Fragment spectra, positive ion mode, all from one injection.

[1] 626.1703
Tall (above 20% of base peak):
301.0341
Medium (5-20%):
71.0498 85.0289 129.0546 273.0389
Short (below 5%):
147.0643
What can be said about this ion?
Ion C27H32NO16+, likely [M+NH4]+ of C27H28O16; structure open. Retention 4.4 min.
Peak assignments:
301.0341 = C15H9O7+
273.0389 = C14H9O6+
129.0546 = C6H9O3+
85.0289 = C4H5O2+
71.0498 = C4H7O+

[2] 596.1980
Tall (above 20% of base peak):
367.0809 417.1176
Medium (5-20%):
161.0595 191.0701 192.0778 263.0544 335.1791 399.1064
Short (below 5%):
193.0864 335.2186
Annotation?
Ion C27H34NO14+, likely [M+NH4]+ of C27H30O14; structure open. Retention 4.7 min.
Peak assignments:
417.1176 = C21H21O9+
399.1064 = C21H19O8+
335.1791 = C26H23+
263.0544 = C13H11O6+
192.0778 = C11H12O3+•
191.0701 = C11H11O3+
161.0595 = C10H9O2+

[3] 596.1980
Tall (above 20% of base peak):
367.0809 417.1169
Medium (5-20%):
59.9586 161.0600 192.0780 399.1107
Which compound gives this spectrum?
Ion C27H34NO14+, likely [M+NH4]+ of C27H30O14; structure open. Retention 4.8 min.
Peak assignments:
417.1169 = C21H21O9+
399.1107 = C24H17NO5+•
192.0780 = C11H12O3+•
161.0600 = C10H9O2+

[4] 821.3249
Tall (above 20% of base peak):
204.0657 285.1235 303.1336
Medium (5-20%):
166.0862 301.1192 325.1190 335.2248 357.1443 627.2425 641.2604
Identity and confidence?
Ion C41H49N4O14+, likely [M+H]+ of C41H48N4O14; structure open. Class: Tetrapyrroles and derivatives. Retention 4.8 min.
Peak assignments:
357.1443 = C19H21N2O5+
325.1190 = C18H17N2O4+
303.1336 = C16H19N2O4+
301.1192 = C16H17N2O4+
285.1235 = C16H17N2O3+
204.0657 = C11H10NO3+
166.0862 = C9H12NO2+
Structure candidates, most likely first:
COC(=O)C1C(=O)c2c([nH]c(Cc3[nH]c(C=O)c(C)c3CCOC3OC(CO)C(O)C(O)C3O)c2C)C1c1[nH]c(C=C2NC(=O)C(C3CO3)=C2C)c(C)c1CCC(=O)O as [M+H]+ (in silico) (0.10)
Ep-PxB-2, COC(=O)C1C(=O)c2c([nH]c(Cc3[nH]c(C=O)c(C)c3CCOC3OC(CO)C(O)C(O)C3O)c2C)C1c1[nH]c(C=C2NC(=O)C(C(O)CO)=C2C)c(C)c1CCC(=O)O as [M+H-H2O]+ (0.04)
COC(=O)C1C(=O)c2c([nH]c(Cc3[nH]c(C=O)c(C)c3CCOC3OC(CO)C=C(O)C3O)c2C)C1c1[nH]c(C=C2NC(=O)C(C(O)CO)=C2C)c(C)c1CCC(=O)O as [M+H]+ (in silico) (0.03)
none of these (0.83)

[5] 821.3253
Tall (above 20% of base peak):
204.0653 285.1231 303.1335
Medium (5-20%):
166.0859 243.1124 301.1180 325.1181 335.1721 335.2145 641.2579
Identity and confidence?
Ion C41H49N4O14+, likely [M+H]+ of C41H48N4O14; structure open. Class: Tetrapyrroles and derivatives. Retention 4.8 min.
Peak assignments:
325.1181 = C18H17N2O4+
303.1335 = C16H19N2O4+
301.1180 = C16H17N2O4+
285.1231 = C16H17N2O3+
243.1124 = C14H15N2O2+
204.0653 = C11H10NO3+
166.0859 = C9H12NO2+
Structure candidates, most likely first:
COC(=O)C1C(=O)c2c([nH]c(Cc3[nH]c(C=O)c(C)c3CCOC3OC(CO)C(O)C(O)C3O)c2C)C1c1[nH]c(C=C2NC(=O)C(C3CO3)=C2C)c(C)c1CCC(=O)O as [M+H]+ (in silico) (0.10)
Ep-PxB-2, COC(=O)C1C(=O)c2c([nH]c(Cc3[nH]c(C=O)c(C)c3CCOC3OC(CO)C(O)C(O)C3O)c2C)C1c1[nH]c(C=C2NC(=O)C(C(O)CO)=C2C)c(C)c1CCC(=O)O as [M+H-H2O]+ (0.04)
COC(=O)C1C(=O)c2c([nH]c(Cc3[nH]c(C=O)c(C)c3CCOC3OC(CO)C=C(O)C3O)c2C)C1c1[nH]c(C=C2NC(=O)C(C(O)CO)=C2C)c(C)c1CCC(=O)O as [M+H]+ (in silico) (0.03)
none of these (0.83)

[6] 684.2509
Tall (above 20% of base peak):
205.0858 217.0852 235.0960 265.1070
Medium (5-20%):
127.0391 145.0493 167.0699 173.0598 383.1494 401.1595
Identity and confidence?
Ion C31H42NO16+, likely [M+NH4]+ of C31H38O16; structure open. Retention 4.9 min.
Peak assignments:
401.1595 = C22H25O7+
383.1494 = C22H23O6+
265.1070 = C14H17O5+
235.0960 = C13H15O4+
217.0852 = C13H13O3+
205.0858 = C12H13O3+
173.0598 = C11H9O2+
167.0699 = C9H11O3+
145.0493 = C6H9O4+
127.0391 = C6H7O3+
Structure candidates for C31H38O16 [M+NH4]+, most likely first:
COc1cc(C2OCC3C(c4cc(OC)c(OC5OC(COC(=O)CC(=O)O)C(O)C(O)C5O)c(OC)c4)OCC23)cc(OC)c1O (in silico) (0.22)
none of these (0.78)

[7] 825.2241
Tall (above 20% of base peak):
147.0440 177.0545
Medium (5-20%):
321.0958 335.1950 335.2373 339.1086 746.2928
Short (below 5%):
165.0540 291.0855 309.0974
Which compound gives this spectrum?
Not annotated. Retention 4.9 min.

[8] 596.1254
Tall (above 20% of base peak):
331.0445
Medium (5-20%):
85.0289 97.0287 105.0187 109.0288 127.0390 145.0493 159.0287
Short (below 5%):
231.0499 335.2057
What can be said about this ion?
Ion C25H26NO16+, likely [M+NH4]+ of C25H22O16; structure open. Class: Tannins. Retention 4.9 min.
Peak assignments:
331.0445 = C16H11O8+
159.0287 = C6H7O5+
145.0493 = C6H9O4+
127.0390 = C6H7O3+
109.0288 = C6H5O2+
105.0187 = C3H5O4+
97.0287 = C5H5O2+
85.0289 = C4H5O2+
Structure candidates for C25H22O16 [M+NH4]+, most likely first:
COc1cc2c(=O)oc3c(OC)c(OC4OC(COC(=O)CC(=O)O)C(O)C(O)C4O)cc4c(=O)oc(c1O)c2c34 (in silico) (0.11)
COc1c(O)cc2c(=O)oc3c(OC)c(OC4OC(COC(=O)CC(=O)O)C(O)C(O)C4O)cc4c(=O)oc1c2c34 (in silico) (0.05)
none of these (0.84)

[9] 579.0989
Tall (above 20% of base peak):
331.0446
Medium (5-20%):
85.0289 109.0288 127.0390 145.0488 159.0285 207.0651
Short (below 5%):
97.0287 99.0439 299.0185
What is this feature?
Composition C25H23O16+; not identified further. Class: Tannins. Retention 4.9 min.
Peak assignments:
331.0446 = C16H11O8+
207.0651 = C11H11O4+
159.0285 = C6H7O5+
145.0488 = C6H9O4+
127.0390 = C6H7O3+
109.0288 = C6H5O2+
99.0439 = C5H7O2+
97.0287 = C5H5O2+
85.0289 = C4H5O2+

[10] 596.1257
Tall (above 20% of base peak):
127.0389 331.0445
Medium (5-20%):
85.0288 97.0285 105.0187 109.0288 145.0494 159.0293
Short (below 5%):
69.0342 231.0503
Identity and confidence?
Ion C25H26NO16+, likely [M+NH4]+ of C25H22O16; structure open. Retention 4.9 min.
Peak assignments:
331.0445 = C16H11O8+
159.0293 = C6H7O5+
145.0494 = C6H9O4+
127.0389 = C6H7O3+
109.0288 = C6H5O2+
105.0187 = C3H5O4+
97.0285 = C5H5O2+
85.0288 = C4H5O2+
Structure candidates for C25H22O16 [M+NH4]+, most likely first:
COc1cc2c(=O)oc3c(OC)c(OC4OC(COC(=O)CC(=O)O)C(O)C(O)C4O)cc4c(=O)oc(c1O)c2c34 (in silico) (0.11)
COc1c(O)cc2c(=O)oc3c(OC)c(OC4OC(COC(=O)CC(=O)O)C(O)C(O)C4O)cc4c(=O)oc1c2c34 (in silico) (0.05)
none of these (0.84)

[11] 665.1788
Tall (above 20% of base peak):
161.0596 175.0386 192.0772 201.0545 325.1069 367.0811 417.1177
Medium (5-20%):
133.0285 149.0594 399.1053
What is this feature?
No confident match or formula. Retention 5.0 min.

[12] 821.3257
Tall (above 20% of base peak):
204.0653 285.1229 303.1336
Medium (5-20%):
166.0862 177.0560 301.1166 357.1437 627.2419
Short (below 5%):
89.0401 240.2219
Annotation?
Ion C41H49N4O14+, likely [M+H]+ of C41H48N4O14; structure open. Retention 5.0 min.
Peak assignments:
357.1437 = C19H21N2O5+
303.1336 = C16H19N2O4+
285.1229 = C16H17N2O3+
204.0653 = C11H10NO3+
166.0862 = C9H12NO2+
Structure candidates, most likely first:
COC(=O)C1C(=O)c2c([nH]c(Cc3[nH]c(C=O)c(C)c3CCOC3OC(CO)C(O)C(O)C3O)c2C)C1c1[nH]c(C=C2NC(=O)C(C3CO3)=C2C)c(C)c1CCC(=O)O as [M+H]+ (in silico) (0.10)
Ep-PxB-2, COC(=O)C1C(=O)c2c([nH]c(Cc3[nH]c(C=O)c(C)c3CCOC3OC(CO)C(O)C(O)C3O)c2C)C1c1[nH]c(C=C2NC(=O)C(C(O)CO)=C2C)c(C)c1CCC(=O)O as [M+H-H2O]+ (0.04)
COC(=O)C1C(=O)c2c([nH]c(Cc3[nH]c(C=O)c(C)c3CCOC3OC(CO)C=C(O)C3O)c2C)C1c1[nH]c(C=C2NC(=O)C(C(O)CO)=C2C)c(C)c1CCC(=O)O as [M+H]+ (in silico) (0.03)
none of these (0.83)

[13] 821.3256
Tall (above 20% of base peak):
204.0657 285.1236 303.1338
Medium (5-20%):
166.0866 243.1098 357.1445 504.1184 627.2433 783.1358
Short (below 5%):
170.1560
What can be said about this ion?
Ion C41H49N4O14+, likely [M+H]+ of C41H48N4O14; structure open. Class: Tetrapyrroles and derivatives. Retention 5.0 min.
Peak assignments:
357.1445 = C19H21N2O5+
303.1338 = C16H19N2O4+
285.1236 = C16H17N2O3+
243.1098 = C9H15N4O4+
204.0657 = C11H10NO3+
166.0866 = C9H12NO2+
Structure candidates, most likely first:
COC(=O)C1C(=O)c2c([nH]c(Cc3[nH]c(C=O)c(C)c3CCOC3OC(CO)C(O)C(O)C3O)c2C)C1c1[nH]c(C=C2NC(=O)C(C3CO3)=C2C)c(C)c1CCC(=O)O as [M+H]+ (in silico) (0.10)
Ep-PxB-2, COC(=O)C1C(=O)c2c([nH]c(Cc3[nH]c(C=O)c(C)c3CCOC3OC(CO)C(O)C(O)C3O)c2C)C1c1[nH]c(C=C2NC(=O)C(C(O)CO)=C2C)c(C)c1CCC(=O)O as [M+H-H2O]+ (0.04)
COC(=O)C1C(=O)c2c([nH]c(Cc3[nH]c(C=O)c(C)c3CCOC3OC(CO)C=C(O)C3O)c2C)C1c1[nH]c(C=C2NC(=O)C(C(O)CO)=C2C)c(C)c1CCC(=O)O as [M+H]+ (in silico) (0.03)
none of these (0.83)

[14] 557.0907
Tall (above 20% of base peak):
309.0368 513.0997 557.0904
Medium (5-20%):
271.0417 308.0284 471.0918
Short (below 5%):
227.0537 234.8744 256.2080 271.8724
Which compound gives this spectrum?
Ion C24H22NaO14+, likely [M+Na]+ of C24H22O14; structure open. Class: Flavonoids. Retention 5.0 min.
Peak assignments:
557.0904 = C24H22NaO14+ precursor
513.0997 = C23H22NaO12+ (CO2 lost)
309.0368 = C15H10NaO6+
308.0284 = C15H9NaO6+•
271.0417 = C9H12NaO8+
227.0537 = C8H12NaO6+
Structure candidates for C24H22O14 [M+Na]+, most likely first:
UNII-Y21Y84KXUM, O=C(O)CC(=O)OCC1OC(Oc2c(-c3ccc(O)cc3)oc3cc(O)cc(O)c3c2=O)C(O)C(O)C1O (0.49)
O=C(O)CC(=O)OC1C(O)C(CO)OC(Oc2c(-c3ccc(O)cc3)oc3cc(O)cc(O)c3c2=O)C1O (0.13)
O=C(O)CC(=O)OC1C(CO)OC(Oc2c(-c3ccc(O)cc3)oc3cc(O)cc(O)c3c2=O)C(O)C1O (0.11)
none of these (0.27)

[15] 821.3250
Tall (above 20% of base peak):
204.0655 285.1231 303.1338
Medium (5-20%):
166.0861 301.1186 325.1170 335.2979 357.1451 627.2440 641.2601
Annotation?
Ion C41H49N4O14+, likely [M+H]+ of C41H48N4O14; structure open. Class: Tetrapyrroles and derivatives. Retention 5.1 min.
Peak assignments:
357.1451 = C19H21N2O5+
325.1170 = C18H17N2O4+
303.1338 = C16H19N2O4+
301.1186 = C16H17N2O4+
285.1231 = C16H17N2O3+
204.0655 = C11H10NO3+
166.0861 = C9H12NO2+
Structure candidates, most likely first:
COC(=O)C1C(=O)c2c([nH]c(Cc3[nH]c(C=O)c(C)c3CCOC3OC(CO)C(O)C(O)C3O)c2C)C1c1[nH]c(C=C2NC(=O)C(C3CO3)=C2C)c(C)c1CCC(=O)O as [M+H]+ (in silico) (0.10)
Ep-PxB-2, COC(=O)C1C(=O)c2c([nH]c(Cc3[nH]c(C=O)c(C)c3CCOC3OC(CO)C(O)C(O)C3O)c2C)C1c1[nH]c(C=C2NC(=O)C(C(O)CO)=C2C)c(C)c1CCC(=O)O as [M+H-H2O]+ (0.04)
COC(=O)C1C(=O)c2c([nH]c(Cc3[nH]c(C=O)c(C)c3CCOC3OC(CO)C=C(O)C3O)c2C)C1c1[nH]c(C=C2NC(=O)C(C(O)CO)=C2C)c(C)c1CCC(=O)O as [M+H]+ (in silico) (0.03)
none of these (0.83)

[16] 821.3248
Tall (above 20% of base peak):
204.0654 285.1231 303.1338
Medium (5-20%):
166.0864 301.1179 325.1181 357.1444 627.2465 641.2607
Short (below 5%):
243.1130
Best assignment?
Ion C41H49N4O14+, likely [M+H]+ of C41H48N4O14; structure open. Class: Tetrapyrroles and derivatives. Retention 5.1 min.
Peak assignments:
641.2607 = C35H37N4O8+
357.1444 = C19H21N2O5+
325.1181 = C18H17N2O4+
303.1338 = C16H19N2O4+
301.1179 = C16H17N2O4+
285.1231 = C16H17N2O3+
243.1130 = C14H15N2O2+
204.0654 = C11H10NO3+
166.0864 = C9H12NO2+
Structure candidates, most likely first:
COC(=O)C1C(=O)c2c([nH]c(Cc3[nH]c(C=O)c(C)c3CCOC3OC(CO)C(O)C(O)C3O)c2C)C1c1[nH]c(C=C2NC(=O)C(C3CO3)=C2C)c(C)c1CCC(=O)O as [M+H]+ (in silico) (0.10)
Ep-PxB-2, COC(=O)C1C(=O)c2c([nH]c(Cc3[nH]c(C=O)c(C)c3CCOC3OC(CO)C(O)C(O)C3O)c2C)C1c1[nH]c(C=C2NC(=O)C(C(O)CO)=C2C)c(C)c1CCC(=O)O as [M+H-H2O]+ (0.04)
COC(=O)C1C(=O)c2c([nH]c(Cc3[nH]c(C=O)c(C)c3CCOC3OC(CO)C=C(O)C3O)c2C)C1c1[nH]c(C=C2NC(=O)C(C(O)CO)=C2C)c(C)c1CCC(=O)O as [M+H]+ (in silico) (0.03)
none of these (0.83)

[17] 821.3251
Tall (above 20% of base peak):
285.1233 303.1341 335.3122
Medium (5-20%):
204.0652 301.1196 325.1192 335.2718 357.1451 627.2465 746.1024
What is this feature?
Ion C41H49N4O14+, likely [M+H]+ of C41H48N4O14; structure open. Class: Tetrapyrroles and derivatives. Retention 5.1 min.
Peak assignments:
357.1451 = C19H21N2O5+
325.1192 = C18H17N2O4+
303.1341 = C16H19N2O4+
301.1196 = C16H17N2O4+
285.1233 = C16H17N2O3+
204.0652 = C11H10NO3+
Structure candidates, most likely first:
COC(=O)C1C(=O)c2c([nH]c(Cc3[nH]c(C=O)c(C)c3CCOC3OC(CO)C(O)C(O)C3O)c2C)C1c1[nH]c(C=C2NC(=O)C(C3CO3)=C2C)c(C)c1CCC(=O)O as [M+H]+ (in silico) (0.10)
Ep-PxB-2, COC(=O)C1C(=O)c2c([nH]c(Cc3[nH]c(C=O)c(C)c3CCOC3OC(CO)C(O)C(O)C3O)c2C)C1c1[nH]c(C=C2NC(=O)C(C(O)CO)=C2C)c(C)c1CCC(=O)O as [M+H-H2O]+ (0.04)
COC(=O)C1C(=O)c2c([nH]c(Cc3[nH]c(C=O)c(C)c3CCOC3OC(CO)C=C(O)C3O)c2C)C1c1[nH]c(C=C2NC(=O)C(C(O)CO)=C2C)c(C)c1CCC(=O)O as [M+H]+ (in silico) (0.03)
none of these (0.83)

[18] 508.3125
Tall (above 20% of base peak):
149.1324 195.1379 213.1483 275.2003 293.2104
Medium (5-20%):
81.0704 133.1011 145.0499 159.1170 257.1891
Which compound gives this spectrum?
Ion C24H46NO10+, likely [M+NH4]+ of C24H42O10; structure open. Class: Fatty Acyls. Retention 5.3 min.
Peak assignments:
275.2003 = C18H27O2+
257.1891 = C18H25O+
213.1483 = C12H21O3+
195.1379 = C12H19O2+
159.1170 = C12H15+
149.1324 = C11H17+
145.0499 = C6H9O4+
133.1011 = C10H13+
81.0704 = C6H9+

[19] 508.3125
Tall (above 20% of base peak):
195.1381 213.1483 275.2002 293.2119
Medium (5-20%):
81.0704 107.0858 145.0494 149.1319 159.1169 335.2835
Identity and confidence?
Ion C24H46NO10+, likely [M+NH4]+ of C24H42O10; structure open. Retention 5.3 min.
Peak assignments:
335.2835 = C21H37NO2+•
275.2002 = C18H27O2+
213.1483 = C12H21O3+
195.1381 = C12H19O2+
159.1169 = C12H15+
149.1319 = C11H17+
145.0494 = C6H9O4+
107.0858 = C8H11+
81.0704 = C6H9+

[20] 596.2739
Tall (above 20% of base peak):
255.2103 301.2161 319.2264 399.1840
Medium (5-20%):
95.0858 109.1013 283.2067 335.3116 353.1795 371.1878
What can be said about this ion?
Ion C26H46NO12S+, likely [M+NH4]+ of C26H42O12S; structure open. Retention 5.6 min.
Peak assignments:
399.1840 = C20H31O6S+
371.1878 = C19H31O5S+
319.2264 = C20H31O3+
301.2161 = C20H29O2+
283.2067 = C20H27O+
255.2103 = C19H27+
109.1013 = C8H13+
95.0858 = C7H11+

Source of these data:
Sample origin: Ricinus communis
Instrument: Orbitrap Fusion
Material: stem
Setting: botanical garden, adult live plants
Data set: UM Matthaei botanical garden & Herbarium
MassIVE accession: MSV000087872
